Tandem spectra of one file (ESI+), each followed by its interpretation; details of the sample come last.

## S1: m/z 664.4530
664.4548, 29 precursor
524.4386, 41
523.4352, 141 C32H59O5+
241.1791, 20
185.0765, 50
184.0731, 1000 C5H15NO4P+
149.1320, 20
124.9997, 195 C2H6O4P+
104.1072, 23
98.9843, 33
95.0858, 31
93.0703, 23
86.0968, 298 C5H12N+
83.0860, 42 C6H11+
81.0703, 39
71.0734, 29
69.0704, 50 C5H9+
67.0547, 35
60.0814, 57 C3H10N+
55.0549, 44 C4H7+
Assignment: Composition C34H67NO9P+; not identified further. Class: Glycerophospholipids. Retention time: 189 s.

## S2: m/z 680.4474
680.4479, 29 precursor
185.0766, 53
184.0731, 1000 C5H15NO4P+
124.9997, 219 C2H6O4P+
104.1072, 23
98.9844, 30
86.0968, 313 C5H12N+
71.0734, 35
60.0814, 64 C3H10N+
Assignment: Composition C34H67NO10P+; not identified further. Class: Glycerophospholipids. Retention time: 189 s.

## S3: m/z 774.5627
185.0767, 57
184.0731, 1000 C5H15NO4P+
124.9998, 196 C2H6O4P+
98.9844, 28
86.0968, 286 C5H12N+
71.0735, 31
60.0814, 57 C3H10N+
Assignment: Composition C42H81NO9P+; not identified further. Class: Glycerophospholipids. Retention time: 207 s.

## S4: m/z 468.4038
468.4032, 447 precursor
449.3212, 73
425.3016, 22
409.3301, 27
328.2916, 40
327.2885, 200 C20H39O3+
313.3287, 80
295.3180, 135
294.3147, 38
283.1742, 42
184.0732, 38
155.0101, 43
144.1016, 21
133.0861, 25
109.1011, 27
98.9844, 62
97.1014, 41 C7H13+
95.0856, 56 C7H11+
89.0600, 54
86.0320, 50
85.1016, 51 C6H13+
85.0288, 1000 C4H5O2+
84.0812, 48 C5H10N+
83.0859, 53 C6H11+
81.0703, 57 C6H9+
75.0445, 24
71.0860, 80 C5H11+
69.0704, 59 C5H9+
67.0547, 58 C5H7+
62.0607, 105 C2H8NO+
60.0814, 86 C3H10N+
57.0705, 123 C4H9+
57.0342, 36
55.0549, 56 C4H7+
Assignment: CAR 21:1, C28H53NO4, [M+H]+; acylcarnitine by its class-specific fragments. Retention time: 188 s.

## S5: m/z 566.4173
505.3629, 21
426.4010, 109
425.3975, 357 C27H53O3+
425.3293, 31
394.4043, 52 C26H52NO+
341.3050, 21
311.2933, 71
282.2779, 24
264.2684, 27
216.0629, 20
184.0731, 867 C5H15NO4P+
155.0099, 42 C3H8O5P+
124.9997, 312 C2H6O4P+
109.1012, 46 C8H13+
105.1105, 40
104.1072, 1000 C5H14NO+
98.9844, 94 H4O4P+
97.1014, 41 C7H13+
95.0859, 73 C7H11+
93.0700, 28
91.0544, 25
86.0968, 550 C5H12N+
85.1015, 57 C6H13+
83.0860, 42 C6H11+
81.0703, 71 C6H9+
79.0547, 24
71.0860, 108 C5H11+
71.0734, 61
69.0705, 55 C5H9+
67.0548, 58 C5H7+
62.0607, 132 C2H8NO+
60.0814, 174 C3H10N+
57.0705, 147 C4H9+
57.0341, 24
56.0502, 25
55.0549, 29
Assignment: Composition C29H61NO7P+; not identified further. Class: Glycerophospholipids. Retention time: 207 s.

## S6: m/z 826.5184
767.4431, 59
644.4559, 31
643.4532, 89
185.0767, 45
184.0731, 1000
146.9814, 37
137.0594, 28
124.9998, 229
104.1072, 30
98.9844, 39
87.1000, 21
86.0968, 472 C5H12N+
81.0703, 21
71.0734, 62
60.0814, 61 C3H10N+
Assignment: Composition C42H78NNaO11P+; not identified further. Class: Glycerophospholipids. Retention time: 199 s.

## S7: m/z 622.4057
622.4065, 73 precursor
185.0768, 46
184.0731, 1000 C5H15NO4P+
124.9998, 218 C2H6O4P+
104.1072, 23
98.9844, 41 H4O4P+
86.0968, 339 C5H12N+
71.0735, 36
60.0814, 72 C3H10N+
Assignment: Ion C31H61NO9P+, likely [M]+ of C31H61NO9P; structure open. Class: Glycerophospholipids. Retention time: 186 s.

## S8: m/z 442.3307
442.3317, 201 precursor
312.2401, 39
311.2361, 120 C22H31O+
293.2269, 56 C22H29+
269.2259, 42 C20H29+
185.1321, 40
184.0735, 54
171.1168, 67 C13H15+
159.1170, 50 C12H15+
157.1007, 52 C12H13+
147.1165, 42 C11H15+
145.1010, 101 C11H13+
143.0855, 48 C11H11+
141.0697, 42 C11H9+
135.1171, 40 C10H15+
135.0804, 41 C9H11O+
133.1006, 71 C10H13+
132.1019, 520 C6H14NO2+
131.0855, 109 C10H11+
129.0700, 79 C10H9+
121.1009, 60 C9H13+
119.0857, 104 C9H11+
117.0698, 81 C9H9+
109.1014, 43 C8H13+
107.0855, 85 C8H11+
105.0701, 103 C8H9+
95.0858, 90 C7H11+
93.0703, 150 C7H9+
91.0545, 170 C7H7+
86.0968, 1000 C5H12N+
81.0704, 147 C6H9+
79.0547, 130 C6H7+
69.0704, 66 C5H9+
67.0548, 177 C5H7+
57.0706, 51 C4H9+
55.0550, 50 C4H7+
Assignment: Ion C28H44NO3+, likely [M+H]+ of C28H43NO3; structure open. Class: Carboxylic acids and derivatives. Retention time: 196 s.

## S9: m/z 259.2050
259.2050, 1000 precursor
241.1946, 193 C18H25+ loss of H2O
203.1433, 126 C14H19O+ loss of C4H8
201.1638, 252 C15H21+ loss of C3H6O
185.1320, 129 C14H17+ loss of C4H10O
176.1517, 149
175.1480, 948 C13H19+ loss of C5H8O
171.1166, 154 C13H15+ loss of C5H12O
161.1322, 339 C12H17+ loss of C6H10O
159.1165, 296 C12H15+
157.1013, 96 C12H13+
147.1166, 200 C11H15+
145.1010, 340 C11H13+
143.0853, 72 C11H11+
135.0805, 219 C9H11O+
133.1012, 335 C10H13+
131.0857, 138 C10H11+
123.1168, 221 C9H15+
121.1012, 142 C9H13+
119.0855, 513 C9H11+
117.0700, 74 C9H9+
111.0804, 185 C7H11O+
109.1015, 172 C8H13+
109.0648, 108 C7H9O+
107.0857, 241 C8H11+
105.0701, 301 C8H9+
95.0859, 184 C7H11+
93.0702, 139 C7H9+
91.0544, 103 C7H7+
85.0652, 207 C5H9O+
83.0860, 98 C6H11+
81.0703, 182 C6H9+
71.0496, 246 C4H7O+
69.0704, 350 C5H9+
67.0547, 89 C5H7+
55.0548, 105 C4H7+
Assignment: Composition C18H27O+; not identified further. Class: Prenol lipids. Retention time: 194 s.

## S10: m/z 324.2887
324.2895, 222 precursor
307.2631, 36
306.2790, 23
293.2104, 74
186.2220, 34
171.0135, 34
121.1010, 25
109.1012, 44 C8H13+
107.0855, 32
105.0700, 27
97.1016, 25
95.0858, 122 C7H11+
93.0701, 50 C7H9+
91.0547, 29
83.0860, 38
81.0703, 175 C6H9+
79.0547, 49 C6H7+
71.0859, 27
69.0705, 72 C5H9+
67.0548, 166 C5H7+
62.0607, 1000 C2H8NO+
57.0706, 57 C4H9+
55.0549, 54 C4H7+
Assignment: Lipid NAE 18:2 (C20H37NO2, [M+H]+); chains and positions are not fixed. Retention time: 186 s.

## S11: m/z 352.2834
352.2839, 49 precursor
335.2938, 69
308.2941, 26
292.2629, 30 C19H34NO+ loss of C2H4O2
263.2362, 25 C18H31O+ loss of C3H7NO2
245.2249, 33
184.0730, 54
147.0799, 23
135.1169, 31 C10H15+
133.1013, 30 C10H13+
123.1172, 36 C9H15+
121.1012, 53 C9H13+
111.1168, 23
109.1013, 109 C8H13+
107.0856, 37 C8H11+
105.0701, 21 C8H9+
97.1013, 57 C7H13+
97.0648, 23 C6H9O+
95.0858, 210 C7H11+
93.0701, 69 C7H9+
91.0541, 42 C7H7+
90.0553, 1000 C3H8NO2+
86.0967, 20 C5H12N+
85.0288, 212
83.0859, 86 C6H11+
81.0703, 249 C6H9+
79.0546, 68 C6H7+
71.0860, 51 C5H11+
69.0704, 116 C5H9+
67.0548, 195 C5H7+
62.0606, 63 C2H8NO+
57.0705, 101 C4H9+
55.0549, 72 C4H7+
Assignment: Lipid FA 18:2 amide of alanine (C21H37NO3, [M+H]+), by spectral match. Class: N-acyl amide. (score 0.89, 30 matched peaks). Retention time: 193 s.

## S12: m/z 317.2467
317.2467, 1000 precursor
285.2207, 162 C20H29O+ loss of CH4O
267.2097, 92
257.1891, 53 C18H25O+ loss of C3H8O
201.1637, 60 C15H21+
189.1635, 62 C14H21+
183.1164, 53
175.1480, 115 C13H19+
173.1323, 81 C13H17+
171.1167, 60 C13H15+
163.1115, 47 C11H15O+
161.1323, 165 C12H17+
159.1166, 95 C12H15+
149.1323, 65 C11H17+
149.0957, 53 C10H13O+
147.1167, 162 C11H15+
145.1010, 124 C11H13+
135.1167, 144 C10H15+
133.1010, 248 C10H13+
131.0854, 141 C10H11+
123.1167, 70 C9H15+
121.1012, 191 C9H13+
119.0855, 272 C9H11+
117.0698, 74 C9H9+
109.1013, 155 C8H13+
107.0856, 177 C8H11+
105.0701, 241 C8H9+
95.0858, 249 C7H11+
93.0702, 253 C7H9+
91.0545, 269 C7H7+
81.0703, 368 C6H9+
79.0546, 203 C6H7+
69.0704, 96 C5H9+
67.0548, 286 C5H7+
57.0706, 54 C4H9+
55.0549, 79 C4H7+
Assignment: Composition C21H33O2+; not identified further. Retention time: 203 s.

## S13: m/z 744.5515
604.5368, 50
603.5331, 114 C39H71O4+
185.0766, 40
184.0731, 1000 C5H15NO4P+
124.9998, 198 C2H6O4P+
109.1014, 23
104.1072, 26
98.9843, 31
95.0858, 55 C7H11+
93.0701, 22
86.0968, 290 C5H12N+
81.0703, 69 C6H9+
71.0860, 25
71.0734, 31
69.0704, 30
67.0548, 65 C5H7+
60.0814, 55 C3H10N+
57.0705, 52 C4H9+
55.0549, 23
Assignment: Composition C41H79NO8P+; not identified further. Class: Glycerophospholipids. Retention time: 196 s.

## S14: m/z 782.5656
782.5660, 41 precursor
723.4901, 43
599.4998, 58 C37H68NaO4+
185.0766, 30
184.0732, 1000
146.9816, 245 C2H5NaO4P+
124.9998, 236
109.1013, 23
104.1072, 25
98.9844, 36
95.0858, 52 C7H11+
87.1001, 22
86.0968, 504 C5H12N+
83.0860, 26
81.0704, 55 C6H9+
79.0548, 21
71.0861, 39
71.0735, 73
69.0704, 39
67.0548, 54 C5H7+
60.0815, 67 C3H10N+
57.0706, 60 C4H9+
56.0502, 21
55.0549, 39
Assignment: Composition C42H82NNaO8P+; not identified further. Class: Glycerophospholipids. Retention time: 194 s.

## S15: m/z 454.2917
436.2826, 60 C21H43NO6P+ loss of H2O
393.2382, 61
375.3082, 36
341.3046, 78
314.2760, 174
313.2727, 1000 C19H37O3+
282.2783, 116 C18H36NO+
239.1480, 35
184.0730, 50 C5H15NO4P+
169.0257, 220 C4H10O5P+
166.0860, 372 C9H12NO2+
155.0100, 50 C3H8O5P+
121.0845, 73
120.0808, 761 C8H10N+
113.0000, 189 CH6O4P+
109.1013, 89 C8H13+
107.0856, 44 C8H11+
105.0702, 53 C8H9+
98.9846, 71 H4O4P+
97.1015, 40
95.0858, 204 C7H11+
93.0701, 66 C7H9+
91.0545, 66 C7H7+
89.0598, 48 C4H9O2+
85.1016, 117 C6H13+
85.0288, 84 C4H5O2+
83.0858, 63 C6H11+
81.0703, 189 C6H9+
79.0548, 55 C6H7+
71.0860, 233 C5H11+
69.0704, 78 C5H9+
67.0548, 137 C5H7+
62.0607, 292 C2H8NO+
57.0706, 321 C4H9+
57.0341, 59 C3H5O+
55.0549, 79 C4H7+
Assignment: Composition C21H45NO7P+; not identified further. Class: Glycerophospholipids. Retention time: 198 s.

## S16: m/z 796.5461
653.5452, 24
185.0766, 43
184.0731, 1000
124.9998, 199
104.1072, 23
98.9844, 36
95.0858, 24
91.0546, 35
86.0968, 299 C5H12N+
81.0703, 28
79.0547, 23
71.0861, 20
71.0735, 35
67.0548, 31
60.0814, 59 C3H10N+
57.0706, 29
Assignment: Composition C42H80NNaO9P+; not identified further. Class: Glycerophospholipids. Another ion of the same compound would help confirm this. Retention time: 204 s.

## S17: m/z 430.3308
263.2367, 48 C18H31O+
245.2261, 27
184.0730, 51
170.0295, 23
169.0258, 665
167.0894, 45
166.0860, 572 C9H12NO2+
165.0909, 70 C10H13O2+
131.0491, 32
121.1013, 26
121.0841, 74
120.0808, 1000 C8H10N+
112.9999, 626
109.1014, 42 C8H13+
107.0859, 22
103.0544, 48 C8H7+
95.0858, 87 C7H11+
93.0703, 47 C7H9+
91.0541, 29
86.0969, 29
83.0860, 28
81.0703, 94 C6H9+
79.0545, 41 C6H7+
71.0861, 20
69.0705, 39
67.0548, 101 C5H7+
57.0706, 35
57.0342, 40
55.0549, 46 C4H7+
Assignment: Ion C27H44NO3+, likely [M+H]+ of C27H43NO3; structure open. Class: Carboxylic acids and derivatives. Retention time: 202 s.

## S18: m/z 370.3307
311.2943, 27
273.2567, 22
264.2675, 31
259.2409, 24
243.2096, 21
184.0733, 89
175.1478, 26
161.1323, 115 C12H17+
149.1322, 32
147.1167, 160 C11H15+
137.1320, 22
135.1168, 101 C10H15+
133.1009, 57 C10H13+
132.1018, 618 C6H14NO2+
123.1168, 60 C9H15+
121.1012, 40
119.0853, 69 C9H11+
111.1168, 26
109.1014, 130 C8H13+
107.0858, 43 C8H11+
105.0700, 81 C8H9+
97.1014, 56 C7H13+
95.0859, 213 C7H11+
93.0700, 57 C7H9+
91.0545, 35
87.0999, 46
86.0968, 1000 C5H12N+
85.1016, 32
83.0859, 74 C6H11+
81.0703, 192 C6H9+
79.0548, 55 C6H7+
71.0861, 70 C5H11+
69.0704, 117 C5H9+
67.0548, 105 C5H7+
57.0706, 137 C4H9+
55.0549, 72 C4H7+
Assignment: Ion C22H44NO3+, likely [M+H]+ of C22H43NO3; structure open. Class: Carboxylic acids and derivatives. Retention time: 200 s.
Candidates for C22H43NO3 [M+H]+, with the chance of each: 30% Leu-C16:0, CCCCCCCCCCCCCCCC(=O)NC(CC(C)C)C(=O)O; 9% N-Palmitoyl isoleucine, CCCCCCCCCCCCCCCC(=O)NC(C(=O)O)C(C)CC; 61% not listed

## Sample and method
Species: Mus musculus
MS platform: Q Exactive Plus
Treatment: infected, carnitine
Health: acute Chagas disease
Material: liver
Time: 17 days after infection
Strain: C3H/HeJ
Method: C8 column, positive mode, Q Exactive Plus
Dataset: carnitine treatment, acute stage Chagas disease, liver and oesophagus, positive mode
